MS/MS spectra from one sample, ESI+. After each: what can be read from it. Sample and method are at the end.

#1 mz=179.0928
{"ions": {"83.060": 1,"95.060": [23, "C5H7N2+"],"96.056": 3,"97.040": [16, "C4H5N2O+"],"97.076": 1,"110.071": 4,"120.056": [4, "C6H6N3+"],"122.071": 3,"136.087": 1,"137.082": [100, "C6H9N4+"],"138.066": 4,"138.086": 2,"138.103": 2,"161.082": 3,"162.086": 3,"162.102": 1,"179.093": [18, "precursor"]}}
Interpretation: The ion is C8H11N4O+. Eluted at 12.4 min.

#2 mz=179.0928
{"ions": {"95.061": [24, "C5H7N2+"],"96.056": 1,"97.040": [13, "C4H5N2O+"],"97.076": 2,"110.071": 4,"120.056": [5, "C6H6N3+"],"121.076": 1,"122.072": 2,"136.087": 2,"137.082": [100, "C6H9N4+"],"138.066": [4, "C6H8N3O+"],"138.086": 2,"138.103": 2,"161.082": 2,"162.086": 2,"162.103": 1,"179.093": [18, "precursor"]}}
Interpretation: The ion is C8H11N4O+. Eluted at 12.0 min.

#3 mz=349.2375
{"ions": {"81.070": 4,"83.086": 2,"93.070": [4, "C7H9+"],"95.086": 3,"97.065": 3,"97.101": 2,"107.086": [5, "C8H11+"],"109.065": 3,"109.101": 3,"121.101": 3,"135.081": 3,"135.117": [12, "C10H15+"],"137.096": 3,"145.101": 4,"149.096": [5, "C10H13O+"],"153.128": [9, "C10H17O+"],"163.076": [22, "C10H11O2+"],"163.112": [4, "C11H15O+"],"165.091": [5, "C10H13O2+"],"175.112": [6, "C12H15O+"],"191.107": [5, "C12H15O2+"],"219.138": 2,"231.159": [13, "C12H23O4+"],"261.185": [100, "C17H25O2+"],"289.217": [5, "C19H29O2+"],"293.210": 2,"317.211": [38, "C20H29O3+"],"349.239": [10, "precursor"]}}
Interpretation: C21H33O4+; most likely C21H32O4 as [M+H]+. No structure assigned. Eluted at 10.9 min.

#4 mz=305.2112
{"ions": {"78.878": 8,"79.055": [9, "C6H7+"],"81.022": 5,"81.070": [8, "C6H9+"],"88.064": 5,"93.070": [20, "C7H9+"],"95.086": [8, "C7H11+"],"107.086": [9, "C8H11+"],"109.065": [7, "C7H9O+"],"109.101": [14, "C8H13+"],"119.086": [8, "C9H11+"],"121.101": 7,"135.080": 12,"135.117": [7, "C10H15+"],"137.096": [11, "C9H13O+"],"145.101": 6,"147.117": [6, "C11H15+"],"149.096": [44, "C10H13O+"],"163.112": [16, "C11H15O+"],"177.128": [14, "C12H17O+"],"183.784": 5,"273.184": [9, "C18H25O2+"],"305.213": [100, "precursor"]}}
Interpretation: The ion is C19H29O3+. Eluted at 10.9 min.

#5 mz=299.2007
{"ions": {"81.070": [12, "C6H9+"],"91.054": [12, "C7H7+"],"93.070": [12, "C7H9+"],"95.086": [11, "C7H11+"],"97.065": [12, "C6H9O+"],"105.070": [12, "C8H9+"],"117.070": [15, "C9H9+"],"119.086": [14, "C9H11+"],"121.101": 9,"129.070": [13, "C10H9+"],"131.086": [12, "C10H11+"],"133.101": 11,"135.081": 11,"143.086": [14, "C11H11+"],"145.101": 14,"157.101": [12, "C12H13+"],"159.117": [12, "C12H15+"],"169.101": [15, "C13H13+"],"171.117": [10, "C13H15+"],"183.117": [14, "C14H15+"],"185.096": [11, "C13H13O+"],"185.133": [11, "C14H17+"],"187.112": [15, "C13H15O+"],"201.128": [12, "C14H17O+"],"215.143": [15, "C15H19O+"],"229.123": [17, "C15H17O2+"],"281.190": [21, "C20H25O+"],"299.200": [100, "precursor"]}}
Interpretation: The ion is C20H27O2+. Eluted at 10.7 min.

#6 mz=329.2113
{"ions": {"79.054": [31, "C6H7+"],"81.070": [40, "C6H9+"],"83.049": [24, "C5H7O+"],"91.054": [67, "C7H7+"],"93.070": [34, "C7H9+"],"95.049": [100, "C6H7O+"],"97.065": [27, "C6H9O+"],"105.070": [33, "C8H9+"],"107.049": [20, "C7H7O+"],"107.086": [23, "C8H11+"],"109.065": [16, "C7H9O+"],"117.070": [41, "C9H9+"],"119.086": [45, "C9H11+"],"121.101": 18,"129.070": [20, "C10H9+"],"131.086": [59, "C10H11+"],"133.101": 17,"135.081": 18,"143.086": [18, "C11H11+"],"145.101": 17,"147.081": [37, "C10H11O+"],"149.096": [31, "C10H13O+"],"159.081": [23, "C11H11O+"],"169.101": [17, "C13H13+"],"177.091": [16, "C11H13O2+"],"187.112": [19, "C13H15O+"],"297.185": [18, "C20H25O2+"],"329.214": [22, "precursor"]}}
Interpretation: The ion is C21H29O3+. Eluted at 10.6 min.

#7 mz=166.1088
{"ions": {"83.024": 5,"84.028": 3,"84.045": 2,"107.060": 2,"124.087": [18, "C6H10N3+"],"125.082": [100, "C5H9N4+"],"148.087": 1,"149.082": [18, "C7H9N4+"],"166.109": [26, "precursor"]}}
Interpretation: The ion is C7H12N5+. Eluted at 11.8 min.

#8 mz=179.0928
{"ions": {"95.060": [22, "C5H7N2+"],"96.056": 2,"97.040": [22, "C4H5N2O+"],"97.076": 1,"110.072": [4, "C5H8N3+"],"120.056": 4,"121.076": 1,"122.071": 2,"136.087": 1,"137.082": [100, "C6H9N4+"],"138.066": [5, "C6H8N3O+"],"138.085": 2,"138.103": 2,"161.082": 3,"162.086": 2,"162.103": 2,"179.093": [22, "precursor"]}}
Interpretation: The ion is C8H11N4O+. Eluted at 12.5 min.

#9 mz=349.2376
{"ions": {"79.054": [17, "C6H7+"],"81.070": [29, "C6H9+"],"85.101": [22, "C6H13+"],"89.060": 100,"91.054": [19, "C7H7+"],"93.070": [26, "C7H9+"],"95.086": [25, "C7H11+"],"105.070": [23, "C8H9+"],"107.086": [25, "C8H11+"],"109.101": [17, "C8H13+"],"119.086": [29, "C9H11+"],"121.101": 15,"123.080": [16, "C8H11O+"],"131.086": [21, "C10H11+"],"133.086": 38,"133.101": 23,"135.081": 46,"145.101": 22,"147.081": [20, "C10H11O+"],"149.096": [17, "C10H13O+"],"161.096": [16, "C11H13O+"],"169.101": [18, "C13H13+"],"195.123": 20,"247.170": [22, "C16H23O2+"],"257.190": [17, "C18H25O+"],"317.212": [17, "C20H29O3+"],"331.229": 19,"349.235": [30, "precursor"]}}
Interpretation: The ion is C21H33O4+. Eluted at 10.5 min.

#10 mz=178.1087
{"ions": {"83.060": 2,"84.056": 2,"93.045": 3,"95.061": [32, "C5H7N2+"],"96.056": [36, "C4H6N3+"],"98.071": 3,"107.993": 1,"109.076": 3,"110.071": [25, "C5H8N3+"],"111.079": 2,"119.060": 3,"120.056": [20, "C6H6N3+"],"121.064": 3,"122.071": [6, "C6H8N3+"],"124.087": [15, "C6H10N3+"],"134.071": 3,"135.066": 5,"136.087": [19, "C7H10N3+"],"137.082": [100, "C6H9N4+"],"138.066": 4,"138.090": 3,"151.098": [17, "C7H11N4+"],"154.097": 2,"161.082": [69, "C8H9N4+"],"164.161": 1,"178.109": [58, "precursor"]}}
Interpretation: The ion is C8H12N5+. Eluted at 12.6 min.

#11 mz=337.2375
{"ions": {"79.054": [10, "C6H7+"],"81.070": [9, "C6H9+"],"93.070": [12, "C7H9+"],"95.086": [7, "C7H11+"],"97.101": [10, "C7H13+"],"105.070": [5, "C8H9+"],"107.086": [21, "C8H11+"],"109.101": [13, "C8H13+"],"119.086": [5, "C9H11+"],"121.101": 5,"125.096": [12, "C8H13O+"],"133.101": 6,"135.081": 9,"135.117": [8, "C10H15+"],"151.097": [5, "C6H15O4+"],"151.111": [6, "C10H15O+"],"153.091": [6, "C9H13O2+"],"165.091": [15, "C10H13O2+"],"167.143": [6, "C11H19O+"],"171.102": [8, "C9H15O3+"],"189.112": [6, "C9H17O4+"],"193.122": [69, "C12H17O2+"],"205.158": [7, "C14H21O+"],"263.201": [34, "C17H27O2+"],"291.232": [9, "C19H31O2+"],"305.212": [9, "C19H29O3+"],"319.227": [100, "C20H31O3+"],"337.237": [16, "precursor"]}}
Interpretation: The ion is C20H33O4+. Eluted at 10.6 min.

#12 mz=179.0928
{"ions": {"81.045": 1,"83.060": 1,"95.060": [23, "C5H7N2+"],"96.055": 2,"96.064": 1,"97.040": [15, "C4H5N2O+"],"97.076": 2,"110.072": 3,"111.092": 1,"120.056": 4,"122.071": 3,"136.087": 2,"137.082": [100, "C6H9N4+"],"138.067": [4, "C6H8N3O+"],"138.086": 3,"138.103": 3,"161.083": 2,"162.086": 3,"162.103": 3,"179.093": [21, "precursor"]}}
Interpretation: The ion is C8H11N4O+. Eluted at 12.2 min.

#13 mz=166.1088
{"ions": {"83.024": 6,"84.028": 3,"84.045": 3,"84.056": 1,"85.040": 1,"107.061": 1,"124.051": 1,"124.087": [17, "C6H10N3+"],"125.082": [100, "C5H9N4+"],"149.082": [18, "C7H9N4+"],"166.109": [30, "precursor"]}}
Interpretation: The ion is C7H12N5+. Eluted at 12.3 min.

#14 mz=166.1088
{"ions": {"83.024": 7,"83.061": 1,"84.028": 2,"84.044": 4,"84.056": 1,"124.050": 1,"124.087": [21, "C6H10N3+"],"125.054": 2,"125.082": [100, "C5H9N4+"],"148.087": 1,"149.082": [18, "C7H9N4+"],"166.109": [29, "precursor"]}}
Interpretation: The ion is C7H12N5+. Eluted at 12.1 min.

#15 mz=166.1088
{"ions": {"83.024": 5,"84.028": 4,"84.044": 3,"84.056": 2,"124.087": [15, "C6H10N3+"],"125.082": [100, "C5H9N4+"],"149.082": [18, "C7H9N4+"],"166.109": [33, "precursor"]}}
Interpretation: The ion is C7H12N5+. Eluted at 12.2 min.

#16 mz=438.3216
{"ions": {"79.054": [62, "C6H7+"],"81.070": [72, "C6H9+"],"91.054": [82, "C7H7+"],"93.070": [79, "C7H9+"],"95.086": [60, "C7H11+"],"105.070": [67, "C8H9+"],"107.086": [65, "C8H11+"],"109.101": [54, "C8H13+"],"117.070": [65, "C9H9+"],"119.086": [100, "C9H11+"],"121.101": 61,"129.070": [52, "C10H9+"],"131.086": [68, "C10H11+"],"133.101": 56,"143.086": [55, "C11H11+"],"145.101": 96,"147.081": [79, "C10H11O+"],"147.117": [46, "C11H15+"],"149.096": [42, "C10H13O+"],"157.101": [41, "C12H13+"],"159.117": [58, "C12H15+"],"161.133": [44, "C12H17+"],"169.101": [97, "C13H13+"],"185.132": [53, "C14H17+"],"187.112": [69, "C13H15O+"],"402.301": [48, "C25H40NO3+"],"420.311": [99, "C25H42NO4+"],"438.322": [61, "precursor"]}}
Interpretation: The ion is C25H44NO5+. Eluted at 10.6 min.

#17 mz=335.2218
{"ions": {"81.070": [8, "C6H9+"],"91.054": [5, "C7H7+"],"93.070": [8, "C7H9+"],"95.086": [8, "C7H11+"],"99.044": [6, "C5H7O2+"],"105.070": [6, "C8H9+"],"107.086": [11, "C8H11+"],"109.065": [7, "C7H9O+"],"119.086": [11, "C9H11+"],"123.081": [7, "C8H11O+"],"133.101": 8,"135.081": 13,"137.096": [11, "C9H13O+"],"145.101": 6,"147.081": [6, "C10H11O+"],"149.096": [13, "C10H13O+"],"161.096": [9, "C11H13O+"],"173.096": [6, "C12H13O+"],"175.112": [8, "C12H15O+"],"179.107": [21, "C11H15O2+"],"187.112": [5, "C13H15O+"],"191.107": [8, "C12H15O2+"],"192.114": [5, "C12H16O2+•"],"231.138": [7, "C15H19O2+"],"271.169": [6, "C18H23O2+"],"277.181": [5, "C17H25O3+"],"303.196": [24, "C19H27O3+"],"335.222": [100, "precursor"]}}
Interpretation: The ion is C20H31O4+. Eluted at 10.7 min.

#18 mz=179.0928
{"ions": {"81.045": 1,"83.061": 1,"95.060": [26, "C5H7N2+"],"96.056": 3,"97.040": [20, "C4H5N2O+"],"97.076": 2,"110.071": [4, "C5H8N3+"],"120.056": [5, "C6H6N3+"],"121.076": 1,"122.071": 3,"124.087": 1,"136.087": 2,"137.082": [100, "C6H9N4+"],"138.066": 4,"138.086": 2,"138.103": 3,"141.066": 1,"161.082": 2,"162.089": 1,"162.103": 3,"179.093": [20, "precursor"]}}
Interpretation: The ion is C8H11N4O+. Eluted at 12.3 min.

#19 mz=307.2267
{"ions": {"79.054": [34, "C6H7+"],"81.034": [30, "C5H5O+"],"81.070": [51, "C6H9+"],"93.070": [39, "C7H9+"],"95.049": [44, "C6H7O+"],"95.086": [32, "C7H11+"],"97.065": [43, "C6H9O+"],"105.070": [33, "C8H9+"],"107.086": [42, "C8H11+"],"109.065": [31, "C7H9O+"],"109.102": [33, "C8H13+"],"119.086": [47, "C9H11+"],"121.101": 26,"123.081": [37, "C8H11O+"],"131.086": [24, "C10H11+"],"133.101": 47,"135.080": 26,"137.097": [21, "C9H13O+"],"145.102": 24,"147.117": [34, "C11H15+"],"149.096": [33, "C10H13O+"],"151.076": [28, "C9H11O2+"],"151.112": [87, "C10H15O+"],"159.117": [29, "C12H15+"],"173.132": [24, "C13H17+"],"177.128": [24, "C12H17O+"],"275.201": [100, "C18H27O2+"],"307.228": [48, "precursor"]}}
Interpretation: The ion is C19H31O3+. Eluted at 10.7 min.
Ranked candidates for C19H30O3 [M+H]+: CCC=CCC1C(=O)C=CC1CCCCCCCC(=O)OC, p=10% | other, p=90%

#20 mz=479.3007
{"ions": {"81.070": [26, "C6H9+"],"83.049": [42, "C5H7O+"],"91.054": [14, "C7H7+"],"93.070": [28, "C7H9+"],"95.086": [16, "C7H11+"],"105.070": [21, "C8H9+"],"107.086": [26, "C8H11+"],"109.065": [19, "C7H9O+"],"109.101": [100, "C8H13+"],"119.086": [19, "C9H11+"],"121.101": 21,"123.117": [19, "C9H15+"],"133.065": [15, "C9H9O+"],"133.102": 17,"135.081": 19,"145.101": 39,"147.081": [18, "C10H11O+"],"151.076": [14, "C9H11O2+"],"151.112": [23, "C10H15O+"],"159.117": [24, "C12H15+"],"187.112": [18, "C13H15O+"],"193.159": [40, "C13H21O+"],"201.127": [18, "C14H17O+"],"205.123": [17, "C13H17O2+"],"211.113": [14, "C15H15O+"],"229.122": [18, "C15H17O2+"],"393.228": [16, "C22H33O6+"],"461.288": 14}}
Interpretation: The ion is C27H43O7+. Eluted at 10.6 min.

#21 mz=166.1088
{"ions": {"83.024": 6,"83.061": 1,"84.028": 4,"84.045": 2,"84.056": 1,"124.051": 1,"124.087": [19, "C6H10N3+"],"125.082": [100, "C5H9N4+"],"149.082": [17, "C7H9N4+"],"166.109": [32, "precursor"]}}
Interpretation: The ion is C7H12N5+. Eluted at 11.9 min.

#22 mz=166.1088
{"ions": {"83.024": 5,"84.028": 4,"84.045": 3,"124.087": [19, "C6H10N3+"],"125.054": 2,"125.082": [100, "C5H9N4+"],"149.082": [19, "C7H9N4+"],"166.109": [30, "precursor"]}}
Interpretation: The ion is C7H12N5+. Eluted at 12.4 min.

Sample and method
Source given for the study: Ocean Environmental Samples
Instrument: Q Exactive
Study design: Ocean environmental samples from a CCE P2107 cruise were analysed by LC-MS on a Q Exactive, with domoic acid and related toxin standards.
Method: Q Exactive
Setting: ocean, CCE P2107 cruise
Data set: 220420 CCEP2107JA EnvMetabOrbi
Tags: Ocean
